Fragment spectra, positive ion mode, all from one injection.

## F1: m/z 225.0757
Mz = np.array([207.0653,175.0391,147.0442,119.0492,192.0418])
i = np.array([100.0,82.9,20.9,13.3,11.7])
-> Neutral formula C11H12O5 ([M+H]+); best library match Sinapic acid, SMILES COc1cc(C=CC(=O)O)cc(OC)c1O. RT = 317 s.
Peak formulas, by exact mass: 207.0653 C11H11O4+ (H2O lost); 192.0418 C10H8O4+•; 175.0391 C10H7O3+ (CH6O2 lost); 147.0442 C9H7O2+ coumaroyl acylium; 119.0492 C8H7O+ (C3H6O4 lost)

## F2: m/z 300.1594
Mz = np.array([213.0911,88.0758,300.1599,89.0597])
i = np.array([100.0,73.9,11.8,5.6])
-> C18H22NO3+; most likely C18H21NO3 as [M+H]+. No structure assigned. (p = 0.99). RT = 309 s.
Peak formulas, by exact mass: 300.1599 precursor; 213.0911 C14H13O2+ (C4H9NO lost); 88.0758 C4H10NO+

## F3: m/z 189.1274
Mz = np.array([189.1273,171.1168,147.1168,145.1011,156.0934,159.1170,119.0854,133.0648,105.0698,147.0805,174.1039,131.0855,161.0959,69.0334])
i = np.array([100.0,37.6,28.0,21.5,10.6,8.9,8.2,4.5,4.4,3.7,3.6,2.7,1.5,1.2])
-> Composition C13H17O+; not identified further. (p = 1.00). RT = 287 s.
Peak formulas, by exact mass: 189.1273 precursor; 171.1168 C13H15+ (H2O lost); 161.0959 C11H13O+ (C2H4 lost); 159.1170 C12H15+ (CH2O lost); 156.0934 C12H12+•; 147.1168 C11H15+ (C2H2O lost); 147.0805 C10H11O+ (C3H6 lost); 145.1011 C11H13+ (C2H4O lost); 133.0648 C9H9O+ (C4H8 lost); 131.0855 C10H11+ (C3H6O lost); 119.0854 C9H11+ (C4H6O lost); 105.0698 C8H9+ (C5H8O lost)

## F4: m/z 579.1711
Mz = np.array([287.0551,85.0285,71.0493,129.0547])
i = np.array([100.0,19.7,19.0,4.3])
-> [M+H]+, C27H30O14, C1(O)C(Oc2c(-c3ccc(O)cc3)oc3cc(OC4OC(C)C(O)C(O)C4O)cc(O)c3c2=O)OC(C)C(O)C1O, Kaempferitrin [level 2] Stereochemistry is not determined. Class: Phenylpropanoids and polyketides / Flavonoids. RT = 308 s.
Peak formulas, by exact mass: 287.0551 C15H11O6+; 129.0547 C6H9O3+; 85.0285 C4H5O2+; 71.0493 C4H7O+

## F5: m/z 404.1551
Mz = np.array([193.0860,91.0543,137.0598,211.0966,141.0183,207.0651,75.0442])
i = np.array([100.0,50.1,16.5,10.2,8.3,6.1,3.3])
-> C17H26NO10+; most likely C17H22O10 as [M+NH4]+. No structure assigned. Class: Organooxygen compounds. (p = 0.99). RT = 288 s.
Structure candidates for C17H22O10 [M+NH4]+, most likely first: O=C(Cc1ccccc1)OCC(CO)OC1OC(C(=O)O)C(O)C(O)C1O (in silico) 7%; O=C(Cc1ccccc1)OCC(O)COC1OC(C(=O)O)C(O)C(O)C1O (in silico) 4%; something else 89%
Peak formulas, by exact mass: 211.0966 C11H15O4+ (C6H11NO6 lost); 207.0651 C11H11O4+ (C6H15NO6 lost); 193.0860 C11H13O3+; 141.0183 C6H5O4+; 137.0598 C8H9O2+; 91.0543 C7H7+

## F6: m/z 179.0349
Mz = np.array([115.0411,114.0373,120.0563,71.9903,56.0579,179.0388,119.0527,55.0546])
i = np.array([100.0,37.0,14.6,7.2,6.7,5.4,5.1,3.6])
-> No annotation. RT = 317 s

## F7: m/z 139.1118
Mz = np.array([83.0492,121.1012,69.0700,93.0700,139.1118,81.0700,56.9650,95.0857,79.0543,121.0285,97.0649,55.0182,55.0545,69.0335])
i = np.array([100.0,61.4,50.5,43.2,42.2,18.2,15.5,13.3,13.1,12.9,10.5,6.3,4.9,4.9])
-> Composition C9H15O+; not identified further. (p = 1.00). RT = 301 s.
Structure candidates for C9H14O [M+H]+, most likely first: 2,4-Nonadienal, CCCCC=CC=CC=O 9%; Isophorone, CC1=CC(=O)CC(C)(C)C1 9%; CC(C)C1C=CC(=O)CC1 4%; something else 78%
Peak formulas, by exact mass: 139.1118 precursor; 121.1012 C9H13+ (H2O lost); 97.0649 C6H9O+ (C3H6 lost); 95.0857 C7H11+ (C2H4O lost); 93.0700 C7H9+ (C2H6O lost); 83.0492 C5H7O+ (C4H8 lost); 81.0700 C6H9+ (C3H6O lost); 79.0543 C6H7+ (C3H8O lost); 69.0700 C5H9+ (C4H6O lost); 69.0335 C4H5O+ (C5H10 lost); 55.0545 C4H7+ (C5H8O lost); 55.0182 C3H3O+ (C6H12 lost)

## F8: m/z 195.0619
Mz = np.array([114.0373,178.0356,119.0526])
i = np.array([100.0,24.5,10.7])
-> Ion formula probably C6H15N2OS2+. (p = 0.57). RT = 312 s.
Structure candidates for C6H11NOS2 [M+NH4]+, most likely first: sulforaphane, C[S+]([O-])CCCCN=C=S 36%; something else 64%
Peak formulas, by exact mass: 178.0356 C6H12NOS2+ (NH3 lost); 119.0526 C5H11OS+ (CH4N2S lost); 114.0373 C5H8NS+ (CH7NOS lost)

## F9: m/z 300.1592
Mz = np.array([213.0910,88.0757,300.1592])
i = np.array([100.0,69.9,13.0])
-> C18H22NO3+; most likely C18H21NO3 as [M+H]+. No structure assigned. Class: Benzene and substituted derivatives. (p = 0.99). RT = 306 s.
Peak formulas, by exact mass: 300.1592 precursor; 213.0910 C14H13O2+ (C4H9NO lost); 88.0757 C4H10NO+

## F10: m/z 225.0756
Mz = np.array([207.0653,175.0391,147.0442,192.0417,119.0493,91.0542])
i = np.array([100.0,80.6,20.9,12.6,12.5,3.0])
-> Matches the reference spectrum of Sinapic acid. Formula C11H12O5, ion [M+H]+, structure COc1cc(C=CC(=O)O)cc(OC)c1O. RT = 320 s.
Peak formulas, by exact mass: 207.0653 C11H11O4+ (H2O lost); 192.0417 C10H8O4+•; 175.0391 C10H7O3+ (CH6O2 lost); 147.0442 C9H7O2+ coumaroyl acylium; 119.0493 C8H7O+ (C3H6O4 lost); 91.0542 C7H7+ benzyl/tropylium

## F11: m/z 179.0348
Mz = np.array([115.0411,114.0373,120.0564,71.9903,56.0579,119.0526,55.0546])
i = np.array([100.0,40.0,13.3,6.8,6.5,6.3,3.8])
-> No annotation. RT = 314 s

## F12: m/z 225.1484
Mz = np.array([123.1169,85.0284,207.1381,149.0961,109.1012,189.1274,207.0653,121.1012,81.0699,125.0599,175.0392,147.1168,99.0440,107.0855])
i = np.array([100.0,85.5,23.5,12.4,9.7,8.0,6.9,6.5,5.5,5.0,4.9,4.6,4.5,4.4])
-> Composition C13H21O3+; not identified further. (p = 1.00). RT = 287 s.
Peak formulas, by exact mass: 207.1381 C13H19O2+ (H2O lost); 189.1274 C13H17O+ (2 H2O lost); 149.0961 C10H13O+ (C3H8O2 lost); 147.1168 C11H15+ (C2H6O3 lost); 125.0599 C7H9O2+ (C6H12O lost); 123.1169 C9H15+ (C4H6O3 lost); 121.1012 C9H13+ (C4H8O3 lost); 109.1012 C8H13+ (C5H8O3 lost); 107.0855 C8H11+ (C5H10O3 lost); 99.0440 C5H7O2+ (C8H14O lost); 85.0284 C4H5O2+ (C9H16O lost); 81.0699 C6H9+ (C7H12O3 lost)

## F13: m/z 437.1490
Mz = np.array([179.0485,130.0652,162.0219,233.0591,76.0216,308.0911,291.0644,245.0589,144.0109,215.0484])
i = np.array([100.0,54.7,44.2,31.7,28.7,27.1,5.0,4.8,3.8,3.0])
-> C19H24N4O6S, [M+H]+, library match (level 2). SMILES O=C(O)CNC(=O)C(CS)NC(=O)CCC(NCc1c[nH]c2ccccc12)C(=O)O. RT = 293 s.
Peak formulas, by exact mass: 162.0219 C5H8NO3S+ (*C(CS)C(=O)NCC(=O)O); 144.0109 C5H6NO2S+; 130.0652 C9H8N+ indolylmethyl (quinolinium); 76.0216 C2H6NS+

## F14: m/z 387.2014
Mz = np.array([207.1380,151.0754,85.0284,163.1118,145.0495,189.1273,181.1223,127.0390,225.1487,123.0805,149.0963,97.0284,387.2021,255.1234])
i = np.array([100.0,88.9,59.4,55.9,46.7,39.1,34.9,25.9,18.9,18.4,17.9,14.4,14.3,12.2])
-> Composition C19H31O8+; not identified further. (p = 0.98). RT = 290 s.
Peak formulas, by exact mass: 387.2021 precursor; 255.1234 C13H19O5+ (C6H12O3 lost); 225.1487 C13H21O3+ (C6H10O5 lost); 207.1380 C13H19O2+ (C6H12O6 lost); 189.1273 C13H17O+ (C6H14O7 lost); 181.1223 C11H17O2+; 163.1118 C11H15O+; 151.0754 C9H11O2+; 149.0963 C10H13O+; 145.0495 C6H9O4+; 127.0390 C6H7O3+; 123.0805 C8H11O+; 97.0284 C5H5O2+; 85.0284 C4H5O2+

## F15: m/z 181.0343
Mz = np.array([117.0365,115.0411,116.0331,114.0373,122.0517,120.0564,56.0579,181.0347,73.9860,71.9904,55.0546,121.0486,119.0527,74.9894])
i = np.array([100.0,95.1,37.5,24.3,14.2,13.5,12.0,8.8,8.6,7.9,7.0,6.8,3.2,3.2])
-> No confident match or formula. RT = 312 s

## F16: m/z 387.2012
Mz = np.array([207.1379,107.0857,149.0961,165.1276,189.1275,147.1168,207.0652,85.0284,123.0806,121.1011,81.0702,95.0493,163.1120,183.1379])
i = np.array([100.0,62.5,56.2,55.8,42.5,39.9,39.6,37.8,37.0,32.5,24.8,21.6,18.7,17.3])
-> C19H31O8+; most likely C19H30O8 as [M+H]+. No structure assigned. (p = 0.84). RT = 285 s.
Structure candidates for C19H30O8 [M+H]+, most likely first: CC(=O)C=CC12OC1(C)CC(OC1OC(CO)C(O)C(O)C1O)CC2(C)C 17%; CC(=O)C=CC12OC(CC1(C)C)CC2(C)OC1OC(CO)C(O)C(O)C1O 4%; CC(=O)CCC1=C(C)C(=O)C(OC2OC(CO)C(O)C(O)C2O)CC1(C)C 3%; something else 76%
Peak formulas, by exact mass: 207.1379 C13H19O2+ (C6H12O6 lost); 207.0652 C11H11O4+ (C8H20O4 lost); 189.1275 C13H17O+ (C6H14O7 lost); 183.1379 C11H19O2+; 165.1276 C11H17O+; 163.1120 C11H15O+; 149.0961 C10H13O+; 147.1168 C11H15+; 123.0806 C8H11O+; 121.1011 C9H13+; 107.0857 C8H11+; 95.0493 C6H7O+; 85.0284 C4H5O2+; 81.0702 C6H9+

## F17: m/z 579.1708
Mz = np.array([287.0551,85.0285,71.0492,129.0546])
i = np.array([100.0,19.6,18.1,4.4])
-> Neutral formula C27H30O14 ([M+H]+); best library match Kaempferitrin, SMILES CC1OC(Oc2cc(O)c3c(=O)c(OC4OC(C)C(O)C(O)C4O)c(-c4ccc(O)cc4)oc3c2)C(O)C(O)C1O. Isomers are not excluded. Class: Phenylpropanoids and polyketides / Flavonoids. RT = 306 s.
Peak formulas, by exact mass: 287.0551 C15H11O6+; 129.0546 C6H9O3+; 85.0285 C4H5O2+; 71.0492 C4H7O+

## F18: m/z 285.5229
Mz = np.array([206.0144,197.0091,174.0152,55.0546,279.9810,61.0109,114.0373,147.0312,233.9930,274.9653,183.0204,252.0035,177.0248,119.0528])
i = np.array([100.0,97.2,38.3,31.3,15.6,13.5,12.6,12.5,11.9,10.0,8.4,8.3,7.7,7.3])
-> Unassigned. RT = 312 s

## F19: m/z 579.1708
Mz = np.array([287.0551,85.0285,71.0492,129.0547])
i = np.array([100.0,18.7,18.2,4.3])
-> [M+H]+ of Kaempferitrin (C27H30O14); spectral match. CC1OC(Oc2cc(O)c3c(=O)c(OC4OC(C)C(O)C(O)C4O)c(-c4ccc(O)cc4)oc3c2)C(O)C(O)C1O A positional isomer or stereoisomer could give the same spectrum. (Flavonoids). RT = 311 s.
Peak formulas, by exact mass: 287.0551 C15H11O6+; 129.0547 C6H9O3+; 85.0285 C4H5O2+; 71.0492 C4H7O+

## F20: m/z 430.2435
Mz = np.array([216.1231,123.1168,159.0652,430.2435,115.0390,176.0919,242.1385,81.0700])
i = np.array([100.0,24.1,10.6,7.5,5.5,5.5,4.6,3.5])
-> Composition C21H36NO8+; not identified further. Class: Carboxylic acids and derivatives. (p = 0.99). RT = 306 s.
Peak formulas, by exact mass: 430.2435 precursor; 242.1385 C12H20NO4+ (C9H16O4 lost); 216.1231 C10H18NO4+; 176.0919 C7H14NO4+; 159.0652 C7H11O4+; 123.1168 C9H15+; 115.0390 C5H7O3+

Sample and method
Source: Arabidopsis thaliana
MS platform: Q Exactive
Genotype: wild type (Columbia)
Study: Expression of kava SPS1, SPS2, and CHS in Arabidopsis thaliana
Keywords: kava, Piper methysticum
